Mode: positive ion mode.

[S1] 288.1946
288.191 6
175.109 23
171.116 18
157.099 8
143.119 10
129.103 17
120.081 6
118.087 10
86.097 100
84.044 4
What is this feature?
Likely formula C13H25N3O4 ([M+H]+, ion C13H26N3O4+). It comes off at 124 s.
Structure candidates for C13H25N3O4 [M+H]+, most likely first: Leu-Gly-Val, CC(C)CC(N)C(=O)NCC(=O)NC(C(=O)O)C(C)C, p=0.28 | Ile-Gly-Val, CCC(C)C(N)C(=O)NCC(=O)NC(C(=O)O)C(C)C, p=0.17 | not listed, p=0.55
Peak formulas, by exact mass: 84.044: C4H6NO+ | 86.097: C5H12N+ | 118.087: C5H12NO2+ | 120.081: C8H10N+ | 129.103: C6H13N2O+ | 143.119: C7H15N2O+ | 175.109: C7H15N2O3+ | 288.191: C13H26N3O4+ precursor

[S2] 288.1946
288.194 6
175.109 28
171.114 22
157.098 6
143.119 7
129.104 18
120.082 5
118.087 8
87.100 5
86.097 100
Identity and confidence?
Likely formula C13H25N3O4 ([M+H]+, ion C13H26N3O4+). It comes off at 124 s.
Structure candidates for C13H25N3O4 [M+H]+, most likely first: Gly-Val-Leu, CC(C)CC(NC(=O)C(NC(=O)CN)C(C)C)C(=O)O, p=0.10 | Gly-Leu-Val, CC(C)CC(NC(=O)CN)C(=O)NC(C(=O)O)C(C)C, p=0.08 | Leu-Gly-Val, CC(C)CC(N)C(=O)NCC(=O)NC(C(=O)O)C(C)C, p=0.07 | Gly-Ile-Val, CCC(C)C(NC(=O)CN)C(=O)NC(C(=O)O)C(C)C, p=0.06 | Gly-Val-Ile, CCC(C)C(NC(=O)C(NC(=O)CN)C(C)C)C(=O)O, p=0.05 | not listed, p=0.64
Peak formulas, by exact mass: 86.097: C5H12N+ | 118.087: C5H12NO2+ | 120.082: C8H10N+ | 143.119: C7H15N2O+ | 157.098: C7H13N2O2+ | 288.194: C13H26N3O4+ precursor

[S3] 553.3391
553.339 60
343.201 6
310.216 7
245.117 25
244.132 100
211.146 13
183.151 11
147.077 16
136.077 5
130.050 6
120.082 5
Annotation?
Likely formula C26H44N6O7 ([M+H]+, ion C26H45N6O7+). It comes off at 142 s.
Structure candidates for C26H44N6O7 [M+H]+, most likely first: CC(C)CC(N)C(=O)N1CCCC1C(=O)NC(C(=O)N1CCCC1C(=O)NC(CCC(N)=O)C(=O)O)C(C)C, p=0.49 | CCC(C)C(N)C(=O)N1CCCC1C(=O)NC(C(=O)N1CCCC1C(=O)NC(CCC(N)=O)C(=O)O)C(C)C (in silico), p=0.04 | not listed, p=0.47
Peak formulas, by exact mass: 120.082: C8H10N+ | 130.050: C5H8NO3+ | 136.077: C8H10NO+ | 147.077: C5H11N2O3+ | 211.146: C16H19+ | 244.132: C15H18NO2+ | 310.216: C21H28NO+ | 343.201: C20H27N2O3+ | 553.339: C26H45N6O7+ precursor

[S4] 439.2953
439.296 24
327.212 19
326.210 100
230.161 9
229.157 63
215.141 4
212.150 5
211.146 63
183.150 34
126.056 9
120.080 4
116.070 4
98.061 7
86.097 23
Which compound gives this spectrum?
Likely formula C22H38N4O5 ([M+H]+, ion C22H39N4O5+). It comes off at 153 s.
Structure candidates for C22H38N4O5 [M+H]+, most likely first: CC(C)CC(N)C(=O)N1CCCC1C(=O)N1CCCC1C(=O)NC(CC(C)C)C(=O)O, p=0.09 | CCC(C)C(N)C(=O)N1CCCC1C(=O)N1CCCC1C(=O)NC(CC(C)C)C(=O)O (in silico), p=0.07 | CCC(C)C(NC(=O)C1CCCN1C(=O)C1CCCN1C(=O)C(N)CC(C)C)C(=O)O (in silico), p=0.04 | CCC(C)C(N)C(=O)N1CCCC1C(=O)N1CCCC1C(=O)NC(C(=O)O)C(C)CC (in silico), p=0.04 | not listed, p=0.76
Peak formulas, by exact mass: 86.097: C5H12N+ | 98.061: C5H8NO+ | 116.070: C5H10NO2+ | 120.080: C8H10N+ | 183.150: C10H19N2O+

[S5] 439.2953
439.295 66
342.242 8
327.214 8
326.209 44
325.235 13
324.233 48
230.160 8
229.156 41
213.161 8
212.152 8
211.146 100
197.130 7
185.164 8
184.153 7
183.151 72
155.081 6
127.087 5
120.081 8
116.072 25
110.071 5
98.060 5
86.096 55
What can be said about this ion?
Likely formula C22H38N4O5 ([M+H]+, ion C22H39N4O5+). It comes off at 157 s.
Structure candidates for C22H38N4O5 [M+H]+, most likely first: CC(C)CC(N)C(=O)N1CCCC1C(=O)NC(CC(C)C)C(=O)N1CCCC1C(=O)O (in silico), p=0.07 | CCC(C)C(N)C(=O)N1CCCC1C(=O)NC(CC(C)C)C(=O)N1CCCC1C(=O)O (in silico), p=0.04 | CCC(C)C(NC(=O)C1CCCN1C(=O)C(N)CC(C)C)C(=O)N1CCCC1C(=O)O (in silico), p=0.03 | not listed, p=0.86
Peak formulas, by exact mass: 86.096: C5H12N+ | 98.060: C5H8NO+ | 110.071: C5H8N3+ | 116.072: C5H10NO2+ | 120.081: C8H10N+ | 127.087: C6H11N2O+ | 155.081: C7H11N2O2+ | 185.164: C10H21N2O+ | 197.130: C10H17N2O2+ | 439.295: C22H39N4O5+ precursor

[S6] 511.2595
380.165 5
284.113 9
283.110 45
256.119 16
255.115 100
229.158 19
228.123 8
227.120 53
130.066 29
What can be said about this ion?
Likely formula C27H34N4O6 ([M+H]+, ion C27H35N4O6+). It comes off at 181 s.
Peak formulas, by exact mass: 130.066: C9H8N+ | 229.158: C16H21O+ | 283.110: C16H15N2O3+ | 380.165: C26H22NO2+

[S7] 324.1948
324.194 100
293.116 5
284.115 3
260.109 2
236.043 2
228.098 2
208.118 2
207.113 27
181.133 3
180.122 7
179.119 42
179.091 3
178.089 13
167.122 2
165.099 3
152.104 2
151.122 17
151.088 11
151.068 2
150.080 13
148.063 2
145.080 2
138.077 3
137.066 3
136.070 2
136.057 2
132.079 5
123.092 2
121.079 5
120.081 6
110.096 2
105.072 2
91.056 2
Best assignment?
Likely formula C16H25N3O4 ([M+H]+, ion C16H26N3O4+). Class: Carboxylic acids and derivatives. It comes off at 181 s.
Peak formulas, by exact mass: 110.096: C7H12N+ | 120.081: C8H10N+ | 123.092: C7H11N2+ | 132.079: C9H10N+ | 138.077: C4H12NO4+ | 151.122: C9H15N2+ | 152.104: C4H14N3O3+ | 179.119: C10H15N2O+ | 181.133: C10H17N2O+ | 207.113: C11H15N2O2+ | 228.098: C9H14N3O4+ loss of C7H12 | 324.194: C16H26N3O4+ precursor

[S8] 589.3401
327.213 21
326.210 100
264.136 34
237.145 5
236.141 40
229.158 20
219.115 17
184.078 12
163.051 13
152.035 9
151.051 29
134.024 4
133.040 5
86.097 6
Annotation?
Likely formula C29H44N6O7 ([M+H]+, ion C29H45N6O7+). It comes off at 181 s.
Peak formulas, by exact mass: 86.097: C5H12N+ | 133.040: C7H5N2O+ | 134.024: C7H4NO2+ | 151.051: C7H7N2O2+ | 152.035: C7H6NO3+ | 163.051: C8H7N2O2+ | 229.158: C16H21O+

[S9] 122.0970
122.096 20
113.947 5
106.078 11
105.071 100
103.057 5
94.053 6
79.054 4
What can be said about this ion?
The ion is C8H12N+. Class: Benzene and substituted derivatives. It comes off at 191 s.
Peak formulas, by exact mass: 79.054: C6H7+ loss of C2H5N | 105.071: C8H9+ loss of NH3 | 122.096: C8H12N+ precursor

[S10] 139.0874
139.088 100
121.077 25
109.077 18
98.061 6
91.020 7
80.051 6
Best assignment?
Likely formula C7H10N2O ([M+H]+, ion C7H11N2O+). It comes off at 195 s.
Structure candidates for C7H10N2O [M+H]+, most likely first: 2-methyl-3,5,7,7a-tetrahydrofuro[3,4-d]pyrimidine, CC1=NC2COCC2=CN1, p=0.30 | 3-(2-methyl-1H-imidazol-5-yl)prop-2-en-1-ol, Cc1ncc(C=CCO)[nH]1, p=0.06 | CCc1cncc(CO)n1 (in silico), p=0.05 | not listed, p=0.59
Peak formulas, by exact mass: 80.051: C5H6N+ loss of C2H5NO | 98.061: C5H8NO+ loss of C2H3N | 109.077: C6H9N2+ loss of CH2O | 121.077: C7H9N2+ loss of H2O | 139.088: C7H11N2O+ precursor

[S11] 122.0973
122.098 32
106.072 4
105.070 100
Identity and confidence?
The ion is C8H12N+. Class: Benzene and substituted derivatives. It comes off at 223 s.
Peak formulas, by exact mass: 105.070: C8H9+ loss of NH3

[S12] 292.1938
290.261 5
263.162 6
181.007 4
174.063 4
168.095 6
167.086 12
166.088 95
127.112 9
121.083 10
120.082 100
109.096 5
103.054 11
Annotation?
Likely formula C17H25NO3 ([M+H]+, ion C17H26NO3+). It comes off at 234 s.
Structure candidates for C17H25NO3 [M+H]+, most likely first: Phe-C8:0, CCCCCCCC(=O)NC(Cc1ccccc1)C(=O)O, p=0.50 | not listed, p=0.50
Peak formulas, by exact mass: 103.054: C8H7+ | 120.082: C8H10N+ | 127.112: C8H15O+ | 166.088: C9H12NO2+ | 263.162: C16H23O3+ loss of CH3N

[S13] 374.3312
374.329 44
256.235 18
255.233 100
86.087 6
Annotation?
No annotation. It comes off at 258 s.

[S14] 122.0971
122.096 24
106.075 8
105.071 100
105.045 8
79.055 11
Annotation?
The ion is C8H12N+. It comes off at 288 s.
Peak formulas, by exact mass: 79.055: C6H7+ loss of C2H5N | 105.071: C8H9+ loss of NH3 | 122.096: C8H12N+ precursor

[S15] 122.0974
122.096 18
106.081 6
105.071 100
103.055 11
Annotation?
The ion is C8H12N+. It comes off at 289 s.
Peak formulas, by exact mass: 105.071: C8H9+ loss of NH3 | 122.096: C8H12N+ precursor

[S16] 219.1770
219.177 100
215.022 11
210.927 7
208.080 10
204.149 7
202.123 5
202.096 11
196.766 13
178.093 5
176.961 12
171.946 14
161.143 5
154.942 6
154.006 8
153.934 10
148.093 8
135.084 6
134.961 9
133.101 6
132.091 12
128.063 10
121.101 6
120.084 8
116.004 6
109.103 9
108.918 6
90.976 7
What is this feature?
No annotation. It comes off at 300 s.

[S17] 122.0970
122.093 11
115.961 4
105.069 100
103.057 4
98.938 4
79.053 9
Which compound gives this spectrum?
The ion is C8H12N+. Class: Benzene and substituted derivatives. It comes off at 354 s.
Peak formulas, by exact mass: 79.053: C6H7+ loss of C2H5N | 105.069: C8H9+ loss of NH3

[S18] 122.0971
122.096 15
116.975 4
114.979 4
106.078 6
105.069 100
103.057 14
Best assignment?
The ion is C8H12N+. It comes off at 385 s.
Peak formulas, by exact mass: 105.069: C8H9+ loss of NH3 | 122.096: C8H12N+ precursor

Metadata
Sample origin: Enterococcus faecium
Mass spectrometer: maXis 4G
Material: culture supernatant
Extract: solid-phase extraction, methanol eluate
Medium: tryptic soy broth
Data set: AMG Bloom Attack
